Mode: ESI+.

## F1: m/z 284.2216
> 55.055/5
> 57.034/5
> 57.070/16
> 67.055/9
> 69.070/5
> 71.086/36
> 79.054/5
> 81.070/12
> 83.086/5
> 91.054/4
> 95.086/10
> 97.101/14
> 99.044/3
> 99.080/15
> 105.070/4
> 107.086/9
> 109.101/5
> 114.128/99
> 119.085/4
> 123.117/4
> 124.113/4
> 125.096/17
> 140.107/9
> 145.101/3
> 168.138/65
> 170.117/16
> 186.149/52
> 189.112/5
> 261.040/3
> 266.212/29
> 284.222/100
Ion formula C16H30NO3+; adduct and structure open. (p = 0.99). It comes off at 328 s.
Fragment ions: m/z 55.055 C4H7+; m/z 57.034 C3H5O+; m/z 57.070 C4H9+; m/z 67.055 C5H7+; m/z 69.070 C5H9+; m/z 71.086 C5H11+; m/z 79.054 C6H7+; m/z 81.070 C6H9+; m/z 83.086 C6H11+; m/z 95.086 C7H11+; m/z 97.101 C7H13+; m/z 99.080 C6H11O+; m/z 107.086 C8H11+; m/z 109.101 C8H13+; m/z 114.128 C7H16N+; m/z 123.117 C9H15+; m/z 125.096 C8H13O+; m/z 140.107 C8H14NO+; m/z 168.138 C10H18NO+; m/z 170.117 C9H16NO2+; m/z 186.149 C10H20NO2+ (C6H10O lost); m/z 266.212 C16H28NO2+ (H2O lost); m/z 284.222 C16H30NO3+ (precursor)

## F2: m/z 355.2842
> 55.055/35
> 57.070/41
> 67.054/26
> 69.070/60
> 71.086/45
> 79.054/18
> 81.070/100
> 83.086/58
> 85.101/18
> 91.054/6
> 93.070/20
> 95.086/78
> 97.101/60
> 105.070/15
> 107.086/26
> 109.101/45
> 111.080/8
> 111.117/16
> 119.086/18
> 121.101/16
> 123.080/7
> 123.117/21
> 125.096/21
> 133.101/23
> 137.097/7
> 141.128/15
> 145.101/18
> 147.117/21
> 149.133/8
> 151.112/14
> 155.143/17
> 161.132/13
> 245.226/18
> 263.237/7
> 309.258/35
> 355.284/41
Likely formula C21H38O4 ([M+H]+, ion C21H39O4+). Class: Fatty Acyls. (p = 0.92). It comes off at 329 s.
Fragment ions: m/z 55.055 C4H7+; m/z 57.070 C4H9+; m/z 67.054 C5H7+; m/z 69.070 C5H9+; m/z 71.086 C5H11+; m/z 79.054 C6H7+; m/z 81.070 C6H9+; m/z 83.086 C6H11+; m/z 85.101 C6H13+; m/z 91.054 C7H7+; m/z 93.070 C7H9+; m/z 95.086 C7H11+; m/z 97.101 C7H13+; m/z 105.070 C8H9+; m/z 107.086 C8H11+; m/z 109.101 C8H13+; m/z 111.080 C7H11O+; m/z 111.117 C8H15+; m/z 119.086 C9H11+; m/z 121.101 C9H13+; m/z 123.080 C8H11O+; m/z 123.117 C9H15+; m/z 125.096 C8H13O+; m/z 133.101 C10H13+; m/z 137.097 C9H13O+; m/z 141.128 C9H17O+; m/z 145.101 C11H13+; m/z 147.117 C11H15+; m/z 149.133 C11H17+; m/z 151.112 C10H15O+; m/z 155.143 C10H19O+; m/z 161.132 C12H17+; m/z 245.226 C18H29+; m/z 263.237 C18H31O+ (C3H8O3 lost); m/z 355.284 C21H39O4+ (precursor)

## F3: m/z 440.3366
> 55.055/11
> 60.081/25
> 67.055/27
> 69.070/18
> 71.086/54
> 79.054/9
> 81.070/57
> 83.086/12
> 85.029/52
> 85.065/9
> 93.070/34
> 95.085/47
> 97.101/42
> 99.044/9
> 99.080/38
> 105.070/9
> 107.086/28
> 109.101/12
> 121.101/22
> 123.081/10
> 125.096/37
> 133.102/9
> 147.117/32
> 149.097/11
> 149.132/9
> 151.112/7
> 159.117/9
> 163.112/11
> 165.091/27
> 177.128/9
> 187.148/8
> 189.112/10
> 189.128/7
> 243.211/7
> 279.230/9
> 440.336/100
acylcarnitine; CAR 18:2;O; C25H45NO5; [M+H]+. Only the carbons, unsaturation and extra oxygens of the chain are known. It comes off at 331 s.
Fragment ions: m/z 55.055 C4H7+; m/z 60.081 C3H10N+; m/z 67.055 C5H7+; m/z 69.070 C5H9+; m/z 71.086 C5H11+; m/z 79.054 C6H7+; m/z 81.070 C6H9+; m/z 83.086 C6H11+; m/z 85.029 C4H5O2+; m/z 85.065 C5H9O+; m/z 93.070 C7H9+; m/z 95.085 C7H11+; m/z 97.101 C7H13+; m/z 99.044 C5H7O2+; m/z 99.080 C6H11O+; m/z 105.070 C8H9+; m/z 107.086 C8H11+; m/z 109.101 C8H13+; m/z 121.101 C9H13+; m/z 123.081 C8H11O+; m/z 125.096 C8H13O+; m/z 133.102 C10H13+; m/z 147.117 C11H15+; m/z 149.097 C10H13O+; m/z 149.132 C11H17+; m/z 151.112 C10H15O+; m/z 159.117 C12H15+; m/z 163.112 C11H15O+; m/z 165.091 C10H13O2+; m/z 177.128 C12H17O+; m/z 187.148 C14H19+; m/z 189.112 C9H17O4+; m/z 189.128 C13H17O+; m/z 440.336 C25H46NO5+ (precursor)

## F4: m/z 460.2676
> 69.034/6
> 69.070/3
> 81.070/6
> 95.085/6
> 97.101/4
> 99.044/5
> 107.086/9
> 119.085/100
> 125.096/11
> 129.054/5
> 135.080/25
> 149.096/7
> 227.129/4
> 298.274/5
Best formula C25H35N5O2 as [M+Na]+; not identified further. It comes off at 334 s.
Fragment ions: m/z 69.034 C4H5O+; m/z 81.070 C6H9+; m/z 95.085 C7H11+; m/z 97.101 C7H13+; m/z 99.044 C5H7O2+; m/z 107.086 C8H11+; m/z 119.085 C9H11+; m/z 125.096 C8H13O+; m/z 135.080 C9H11O+; m/z 149.096 C10H13O+; m/z 227.129 C13H15N4+

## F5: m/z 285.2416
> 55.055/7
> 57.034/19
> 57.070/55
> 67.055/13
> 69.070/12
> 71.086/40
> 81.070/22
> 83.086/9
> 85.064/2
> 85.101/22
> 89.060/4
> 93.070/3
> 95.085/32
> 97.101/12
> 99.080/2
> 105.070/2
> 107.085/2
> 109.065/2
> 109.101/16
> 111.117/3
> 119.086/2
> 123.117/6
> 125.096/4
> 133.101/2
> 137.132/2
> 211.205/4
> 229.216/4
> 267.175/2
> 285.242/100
C17H34O4, seen as [M+H-H2O]+: MG 14:0. Branching and the place of the chain on the backbone are not determined. Class: monoacylglycerol. It comes off at 335 s.
Fragment ions: m/z 55.055 C4H7+; m/z 57.034 C3H5O+; m/z 57.070 C4H9+; m/z 67.055 C5H7+; m/z 69.070 C5H9+; m/z 71.086 C5H11+; m/z 81.070 C6H9+; m/z 83.086 C6H11+; m/z 85.101 C6H13+; m/z 95.085 C7H11+; m/z 97.101 C7H13+; m/z 109.101 C8H13+; m/z 111.117 C8H15+; m/z 123.117 C9H15+; m/z 137.132 C10H17+; m/z 211.205 C14H27O+ (C3H6O2 lost); m/z 229.216 C14H29O2+ (C3H4O lost); m/z 285.242 C17H33O3+ (precursor)

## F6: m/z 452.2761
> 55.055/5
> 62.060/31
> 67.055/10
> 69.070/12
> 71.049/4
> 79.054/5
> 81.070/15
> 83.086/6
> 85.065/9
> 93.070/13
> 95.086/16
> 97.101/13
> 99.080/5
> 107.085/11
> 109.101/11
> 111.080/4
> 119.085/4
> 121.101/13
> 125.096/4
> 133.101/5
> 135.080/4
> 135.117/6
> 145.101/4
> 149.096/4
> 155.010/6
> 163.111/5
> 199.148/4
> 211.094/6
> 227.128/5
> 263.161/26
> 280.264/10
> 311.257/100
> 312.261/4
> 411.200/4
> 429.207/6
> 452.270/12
Level 3: LPE 16:1 | C21H42NO7P | [M+H]+. It comes off at 344 s.
Fragment ions: m/z 55.055 C4H7+; m/z 62.060 C2H8NO+; m/z 67.055 C5H7+; m/z 69.070 C5H9+; m/z 79.054 C6H7+; m/z 81.070 C6H9+; m/z 83.086 C6H11+; m/z 85.065 C5H9O+; m/z 93.070 C7H9+; m/z 95.086 C7H11+; m/z 97.101 C7H13+; m/z 99.080 C6H11O+; m/z 107.085 C8H11+; m/z 109.101 C8H13+; m/z 111.080 C7H11O+; m/z 119.085 C9H11+; m/z 121.101 C9H13+; m/z 125.096 C8H13O+; m/z 133.101 C10H13+; m/z 135.117 C10H15+; m/z 155.010 C3H8O5P+; m/z 163.111 C11H15O+; m/z 227.128 C12H19O4+; m/z 280.264 C18H34NO+; m/z 311.257 C19H35O3+

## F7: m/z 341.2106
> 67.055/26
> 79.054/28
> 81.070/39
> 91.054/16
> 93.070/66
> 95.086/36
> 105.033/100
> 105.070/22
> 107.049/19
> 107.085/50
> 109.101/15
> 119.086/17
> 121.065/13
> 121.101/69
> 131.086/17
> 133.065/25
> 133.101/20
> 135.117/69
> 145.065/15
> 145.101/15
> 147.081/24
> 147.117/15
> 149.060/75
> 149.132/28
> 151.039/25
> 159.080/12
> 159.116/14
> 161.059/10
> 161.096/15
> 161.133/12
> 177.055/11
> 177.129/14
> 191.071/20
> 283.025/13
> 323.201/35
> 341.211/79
Ion formula C22H29O3+; adduct and structure open. (p = 1.00). It comes off at 348 s.
Fragment ions: m/z 67.055 C5H7+; m/z 79.054 C6H7+; m/z 81.070 C6H9+; m/z 91.054 C7H7+; m/z 93.070 C7H9+; m/z 95.086 C7H11+; m/z 105.033 C7H5O+; m/z 105.070 C8H9+; m/z 107.049 C7H7O+; m/z 107.085 C8H11+; m/z 109.101 C8H13+; m/z 119.086 C9H11+; m/z 121.065 C8H9O+; m/z 121.101 C9H13+; m/z 131.086 C10H11+; m/z 133.065 C9H9O+; m/z 133.101 C10H13+; m/z 135.117 C10H15+; m/z 145.065 C10H9O+; m/z 145.101 C11H13+; m/z 147.081 C10H11O+; m/z 147.117 C11H15+; m/z 149.060 C9H9O2+; m/z 149.132 C11H17+; m/z 151.039 C8H7O3+; m/z 159.080 C11H11O+; m/z 159.116 C12H15+; m/z 161.059 C10H9O2+; m/z 161.096 C11H13O+; m/z 161.133 C12H17+; m/z 177.055 C10H9O3+; m/z 191.071 C11H11O3+; m/z 323.201 C22H27O2+ (H2O lost); m/z 341.211 C22H29O3+ (precursor)

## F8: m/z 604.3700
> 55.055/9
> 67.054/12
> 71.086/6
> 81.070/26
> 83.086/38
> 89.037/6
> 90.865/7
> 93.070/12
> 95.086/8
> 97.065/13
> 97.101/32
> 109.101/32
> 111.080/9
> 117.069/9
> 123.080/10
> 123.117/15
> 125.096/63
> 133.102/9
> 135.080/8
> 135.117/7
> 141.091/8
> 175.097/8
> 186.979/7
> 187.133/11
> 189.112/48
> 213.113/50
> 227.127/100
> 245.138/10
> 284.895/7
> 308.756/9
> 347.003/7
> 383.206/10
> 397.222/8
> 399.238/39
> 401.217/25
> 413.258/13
Likely formula C30H50O11 ([M+NH4]+, ion C30H54NO11+). Class: Glycerolipids. (p = 0.95). It comes off at 349 s.
Fragment ions: m/z 55.055 C4H7+; m/z 67.054 C5H7+; m/z 71.086 C5H11+; m/z 81.070 C6H9+; m/z 83.086 C6H11+; m/z 93.070 C7H9+; m/z 95.086 C7H11+; m/z 97.065 C6H9O+; m/z 97.101 C7H13+; m/z 109.101 C8H13+; m/z 111.080 C7H11O+; m/z 117.069 C9H9+; m/z 123.080 C8H11O+; m/z 123.117 C9H15+; m/z 125.096 C8H13O+; m/z 133.102 C10H13+; m/z 135.080 C9H11O+; m/z 135.117 C10H15+; m/z 141.091 C8H13O2+; m/z 175.097 C8H15O4+; m/z 187.133 C10H19O3+; m/z 189.112 C9H17O4+; m/z 213.113 C11H17O4+; m/z 227.127 C12H19O4+; m/z 245.138 C12H21O5+; m/z 383.206 C20H31O7+; m/z 397.222 C21H33O7+; m/z 399.238 C21H35O7+; m/z 401.217 C20H33O8+

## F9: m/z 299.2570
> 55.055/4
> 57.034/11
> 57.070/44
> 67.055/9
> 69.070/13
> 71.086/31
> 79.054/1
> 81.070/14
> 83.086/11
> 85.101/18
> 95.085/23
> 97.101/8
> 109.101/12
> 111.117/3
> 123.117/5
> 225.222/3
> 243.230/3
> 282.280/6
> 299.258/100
Ion formula C18H35O3+; adduct and structure open. Class: Glycerolipids. (p = 1.00). It comes off at 351 s.
Fragment ions: m/z 55.055 C4H7+; m/z 57.034 C3H5O+; m/z 57.070 C4H9+; m/z 67.055 C5H7+; m/z 69.070 C5H9+; m/z 71.086 C5H11+; m/z 81.070 C6H9+; m/z 83.086 C6H11+; m/z 85.101 C6H13+; m/z 95.085 C7H11+; m/z 97.101 C7H13+; m/z 109.101 C8H13+; m/z 111.117 C8H15+; m/z 123.117 C9H15+; m/z 225.222 C15H29O+ (C3H6O2 lost); m/z 299.258 C18H35O3+ (precursor)

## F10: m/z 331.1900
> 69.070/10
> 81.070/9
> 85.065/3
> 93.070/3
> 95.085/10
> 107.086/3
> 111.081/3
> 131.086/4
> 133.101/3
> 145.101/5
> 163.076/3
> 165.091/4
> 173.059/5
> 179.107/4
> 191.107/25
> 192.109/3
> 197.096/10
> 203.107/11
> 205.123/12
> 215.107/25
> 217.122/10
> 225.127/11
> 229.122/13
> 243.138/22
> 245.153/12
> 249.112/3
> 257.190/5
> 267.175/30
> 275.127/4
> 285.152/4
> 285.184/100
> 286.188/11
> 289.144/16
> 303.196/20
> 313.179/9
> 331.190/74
Formula C20H26O4, ion [M+H]+. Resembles carnosol (CC(C)c1cc2c(c(O)c1O)C13CCCC(C)(C)C1CC2OC3=O) but not peak for peak; possibly an isomer. Compound class: Prenol lipids. It comes off at 353 s.
Fragment ions: m/z 165.091 C10H13O2+; m/z 173.059 C11H9O2+; m/z 191.107 C12H15O2+; m/z 197.096 C14H13O+; m/z 203.107 C13H15O2+; m/z 205.123 C13H17O2+; m/z 215.107 C14H15O2+; m/z 217.122 C14H17O2+; m/z 225.127 C16H17O+; m/z 229.122 C15H17O2+; m/z 243.138 C16H19O2+ (C4H8O2 lost); m/z 249.112 C14H17O4+ (C6H10 lost); m/z 257.190 C18H25O+ (C2H2O3 lost); m/z 267.175 C19H23O+ (CH2O2 + H2O lost); m/z 275.127 C16H19O4+ (C4H8 lost); m/z 285.184 C19H25O2+ (CH2O2 lost); m/z 289.144 C17H21O4+ (C3H6 lost); m/z 303.196 C19H27O3+ (CO lost); m/z 313.179 C20H25O3+ (H2O lost); m/z 331.190 C20H27O4+ (precursor)

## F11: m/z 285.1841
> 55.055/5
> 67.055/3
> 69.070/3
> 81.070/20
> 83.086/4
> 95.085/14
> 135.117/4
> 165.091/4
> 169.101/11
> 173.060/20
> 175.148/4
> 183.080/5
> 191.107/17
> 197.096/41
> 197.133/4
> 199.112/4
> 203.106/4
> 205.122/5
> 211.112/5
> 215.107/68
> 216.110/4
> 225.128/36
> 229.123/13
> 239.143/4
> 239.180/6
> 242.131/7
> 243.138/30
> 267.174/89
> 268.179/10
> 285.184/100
Ion formula C19H25O2+; adduct and structure open. Possibly formed in the source. (p = 1.00) Possibly an in-source product of F10. It comes off at 355 s.
Fragment ions: m/z 55.055 C4H7+; m/z 81.070 C6H9+; m/z 83.086 C6H11+; m/z 95.085 C7H11+; m/z 135.117 C10H15+; m/z 165.091 C10H13O2+; m/z 169.101 C13H13+; m/z 173.060 C11H9O2+; m/z 175.148 C13H19+; m/z 183.080 C13H11O+; m/z 191.107 C12H15O2+ (C7H10 lost); m/z 197.096 C14H13O+ (C5H12O lost); m/z 197.133 C15H17+ (C4H8O2 lost); m/z 199.112 C14H15O+ (C5H10O lost); m/z 203.106 C13H15O2+ (C6H10 lost); m/z 205.122 C13H17O2+ (C6H8 lost); m/z 211.112 C15H15O+ (C4H10O lost); m/z 215.107 C14H15O2+ (C5H10 lost); m/z 225.128 C16H17O+ (C3H8O lost); m/z 229.123 C15H17O2+ (C4H8 lost); m/z 239.143 C17H19O+ (C2H6O lost); m/z 239.180 C18H23+ (CH2O2 lost); m/z 243.138 C16H19O2+ (C3H6 lost); m/z 267.174 C19H23O+ (H2O lost); m/z 285.184 C19H25O2+ (precursor)

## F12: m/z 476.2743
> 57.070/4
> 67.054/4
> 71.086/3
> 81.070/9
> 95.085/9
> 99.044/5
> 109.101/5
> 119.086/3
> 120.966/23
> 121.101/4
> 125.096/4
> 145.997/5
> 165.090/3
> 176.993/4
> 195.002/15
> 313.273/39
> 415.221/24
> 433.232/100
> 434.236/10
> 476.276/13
Tentative: LPE 16:0 (C21H44NO7P, [M+Na]+). (lysophosphatidylethanolamine). It comes off at 369 s.
Fragment ions: m/z 57.070 C4H9+; m/z 67.054 C5H7+; m/z 71.086 C5H11+; m/z 81.070 C6H9+; m/z 95.085 C7H11+; m/z 109.101 C8H13+; m/z 125.096 C8H13O+; m/z 145.997 C2H6NNaO3P+; m/z 176.993 C3H7NaO5P+; m/z 195.002 C3H9NaO6P+; m/z 313.273 C19H37O3+; m/z 415.221 C19H37NaO6P+ (C2H7NO lost); m/z 433.232 C19H39NaO7P+ (C2H5N lost); m/z 476.276 C21H44NNaO7P+ (precursor)

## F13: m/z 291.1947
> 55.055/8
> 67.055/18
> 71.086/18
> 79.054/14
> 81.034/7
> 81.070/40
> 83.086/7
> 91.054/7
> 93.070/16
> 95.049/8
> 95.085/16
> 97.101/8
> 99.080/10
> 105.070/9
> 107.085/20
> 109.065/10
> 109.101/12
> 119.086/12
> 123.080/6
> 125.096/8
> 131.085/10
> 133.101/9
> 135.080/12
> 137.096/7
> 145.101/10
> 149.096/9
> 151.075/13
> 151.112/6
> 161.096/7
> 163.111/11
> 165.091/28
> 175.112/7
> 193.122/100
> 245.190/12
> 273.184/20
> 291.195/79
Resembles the [M+H-H2O]+ spectrum of FA 18:3;O (m/z 277.2162); the precursor differs by +O -H2. 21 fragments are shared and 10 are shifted. That gives C18H27O3+. Treat the relationship as a lead only. It comes off at 371 s.
Fragment ions: m/z 55.055 C4H7+; m/z 67.055 C5H7+; m/z 71.086 C5H11+; m/z 79.054 C6H7+; m/z 81.034 C5H5O+; m/z 81.070 C6H9+; m/z 83.086 C6H11+; m/z 91.054 C7H7+; m/z 93.070 C7H9+; m/z 95.049 C6H7O+; m/z 95.085 C7H11+; m/z 97.101 C7H13+; m/z 99.080 C6H11O+; m/z 105.070 C8H9+; m/z 107.085 C8H11+; m/z 109.065 C7H9O+; m/z 109.101 C8H13+; m/z 119.086 C9H11+; m/z 123.080 C8H11O+; m/z 131.085 C10H11+; m/z 133.101 C10H13+; m/z 135.080 C9H11O+; m/z 137.096 C9H13O+; m/z 145.101 C11H13+; m/z 149.096 C10H13O+; m/z 151.112 C10H15O+; m/z 161.096 C11H13O+; m/z 163.111 C11H15O+; m/z 165.091 C10H13O2+; m/z 175.112 C12H15O+; m/z 193.122 C12H17O2+ (C6H10O lost); m/z 273.184 C18H25O2+ (H2O lost); m/z 291.195 C18H27O3+ (precursor)

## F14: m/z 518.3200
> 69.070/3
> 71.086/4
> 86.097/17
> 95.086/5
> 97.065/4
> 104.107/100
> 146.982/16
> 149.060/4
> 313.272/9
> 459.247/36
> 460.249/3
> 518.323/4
[M+Na]+ of LPC 16:0, C24H50NO7P; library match, given at the level the spectrum supports. (lysophosphatidylcholine). It comes off at 372 s.
Fragment ions: m/z 71.086 C5H11+; m/z 86.097 C5H12N+; m/z 95.086 C7H11+; m/z 104.107 C5H14NO+; m/z 146.982 C2H5NaO4P+; m/z 459.247 C21H41NaO7P+ (C3H9N lost); m/z 518.323 C24H50NNaO7P+ (precursor)

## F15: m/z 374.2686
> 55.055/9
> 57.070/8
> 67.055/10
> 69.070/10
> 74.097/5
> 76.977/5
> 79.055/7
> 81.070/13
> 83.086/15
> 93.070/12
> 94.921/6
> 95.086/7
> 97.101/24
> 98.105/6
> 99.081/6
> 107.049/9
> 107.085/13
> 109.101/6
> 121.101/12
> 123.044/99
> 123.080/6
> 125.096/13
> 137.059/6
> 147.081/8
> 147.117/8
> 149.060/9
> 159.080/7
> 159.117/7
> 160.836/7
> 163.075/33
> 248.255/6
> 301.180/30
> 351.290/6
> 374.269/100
Ion formula C23H36NO3+; adduct and structure open. Class: Phenols. (p = 1.00). It comes off at 376 s.
Fragment ions: m/z 55.055 C4H7+; m/z 57.070 C4H9+; m/z 67.055 C5H7+; m/z 69.070 C5H9+; m/z 74.097 C4H12N+; m/z 79.055 C6H7+; m/z 81.070 C6H9+; m/z 83.086 C6H11+; m/z 93.070 C7H9+; m/z 95.086 C7H11+; m/z 97.101 C7H13+; m/z 99.081 C6H11O+; m/z 107.049 C7H7O+; m/z 107.085 C8H11+; m/z 109.101 C8H13+; m/z 121.101 C9H13+; m/z 123.044 C7H7O2+; m/z 123.080 C8H11O+; m/z 125.096 C8H13O+; m/z 137.059 C8H9O2+; m/z 147.081 C10H11O+; m/z 147.117 C11H15+; m/z 149.060 C9H9O2+; m/z 159.080 C11H11O+; m/z 159.117 C12H15+; m/z 163.075 C10H11O2+; m/z 301.180 C19H25O3+ (C4H11N lost); m/z 374.269 C23H36NO3+ (precursor)

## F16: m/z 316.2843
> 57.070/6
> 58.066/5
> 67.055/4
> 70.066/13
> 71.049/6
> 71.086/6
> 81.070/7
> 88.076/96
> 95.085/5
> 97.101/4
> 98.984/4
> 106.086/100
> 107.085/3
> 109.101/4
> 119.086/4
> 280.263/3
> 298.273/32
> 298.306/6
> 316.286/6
Likely formula C18H37NO3 ([M+H]+, ion C18H38NO3+). Class: Fatty Acyls. (p = 0.91). It comes off at 377 s.
Fragment ions: m/z 57.070 C4H9+; m/z 58.066 C3H8N+; m/z 70.066 C4H8N+; m/z 71.049 C4H7O+; m/z 71.086 C5H11+; m/z 81.070 C6H9+; m/z 88.076 C4H10NO+; m/z 95.085 C7H11+; m/z 97.101 C7H13+; m/z 106.086 C4H12NO2+; m/z 109.101 C8H13+; m/z 298.273 C18H36NO2+ (H2O lost); m/z 316.286 C18H38NO3+ (precursor)
Structure candidates for C18H37NO3 [M+H]+, most likely first: 0.19 CCCCCCCCCCCCCC(=O)NC(CO)C(C)O (in silico); 0.81 none of these

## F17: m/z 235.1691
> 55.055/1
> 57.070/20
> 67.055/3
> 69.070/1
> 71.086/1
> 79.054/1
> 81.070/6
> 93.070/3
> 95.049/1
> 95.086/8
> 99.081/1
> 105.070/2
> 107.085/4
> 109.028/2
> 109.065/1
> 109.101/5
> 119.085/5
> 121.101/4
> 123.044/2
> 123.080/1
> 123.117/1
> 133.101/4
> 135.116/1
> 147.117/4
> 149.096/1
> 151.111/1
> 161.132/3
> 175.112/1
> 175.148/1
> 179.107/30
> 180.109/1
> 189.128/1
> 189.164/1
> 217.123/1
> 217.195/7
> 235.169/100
Ion formula C15H23O2+; adduct and structure open. (p = 1.00). It comes off at 379 s.
Fragment ions: m/z 57.070 C4H9+; m/z 67.055 C5H7+; m/z 79.054 C6H7+; m/z 81.070 C6H9+; m/z 93.070 C7H9+; m/z 95.086 C7H11+; m/z 99.081 C6H11O+; m/z 105.070 C8H9+; m/z 107.085 C8H11+; m/z 109.028 C6H5O2+; m/z 109.065 C7H9O+; m/z 109.101 C8H13+; m/z 119.085 C9H11+; m/z 121.101 C9H13+; m/z 123.044 C7H7O2+; m/z 123.080 C8H11O+; m/z 123.117 C9H15+; m/z 133.101 C10H13+; m/z 135.116 C10H15+; m/z 147.117 C11H15+ (C4H8O2 lost); m/z 149.096 C10H13O+ (C5H10O lost); m/z 161.132 C12H17+ (C3H6O2 lost); m/z 175.112 C12H15O+ (C3H8O lost); m/z 179.107 C11H15O2+ (C4H8 lost); m/z 235.169 C15H23O2+ (precursor)

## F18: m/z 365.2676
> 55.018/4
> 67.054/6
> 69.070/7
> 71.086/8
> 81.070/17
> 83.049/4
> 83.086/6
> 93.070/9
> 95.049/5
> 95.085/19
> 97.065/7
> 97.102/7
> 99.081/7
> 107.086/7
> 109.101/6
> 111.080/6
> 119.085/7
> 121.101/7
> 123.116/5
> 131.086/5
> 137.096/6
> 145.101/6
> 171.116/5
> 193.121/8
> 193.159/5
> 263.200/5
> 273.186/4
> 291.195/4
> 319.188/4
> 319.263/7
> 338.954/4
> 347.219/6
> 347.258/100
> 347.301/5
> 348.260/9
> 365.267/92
Ion formula C22H37O4+; adduct and structure open. (p = 0.98). It comes off at 380 s.
Fragment ions: m/z 67.054 C5H7+; m/z 69.070 C5H9+; m/z 71.086 C5H11+; m/z 81.070 C6H9+; m/z 83.049 C5H7O+; m/z 83.086 C6H11+; m/z 93.070 C7H9+; m/z 95.049 C6H7O+; m/z 95.085 C7H11+; m/z 97.065 C6H9O+; m/z 97.102 C7H13+; m/z 99.081 C6H11O+; m/z 107.086 C8H11+; m/z 109.101 C8H13+; m/z 111.080 C7H11O+; m/z 119.085 C9H11+; m/z 121.101 C9H13+; m/z 123.116 C9H15+; m/z 131.086 C10H11+; m/z 137.096 C9H13O+; m/z 145.101 C11H13+; m/z 171.116 C13H15+; m/z 193.121 C12H17O2+; m/z 193.159 C13H21O+; m/z 263.200 C17H27O2+; m/z 291.195 C18H27O3+ (C4H10O lost); m/z 319.263 C21H35O2+ (CH2O2 lost); m/z 347.258 C22H35O3+ (H2O lost); m/z 365.267 C22H37O4+ (precursor)

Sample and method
Species: Homo sapiens
Acquired on: Q Exactive
Preparation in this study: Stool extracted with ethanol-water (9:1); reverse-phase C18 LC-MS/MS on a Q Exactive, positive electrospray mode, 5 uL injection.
Run details: material: stool; extract: ethanol-water (9:1); treatment: baseline (normal sleep); method: C18 reverse phase, positive mode, Q Exactive; time: visit 1
Study: ONR Primary - Stool
Keywords: metabolomics, GNPS, Humans, Sleep
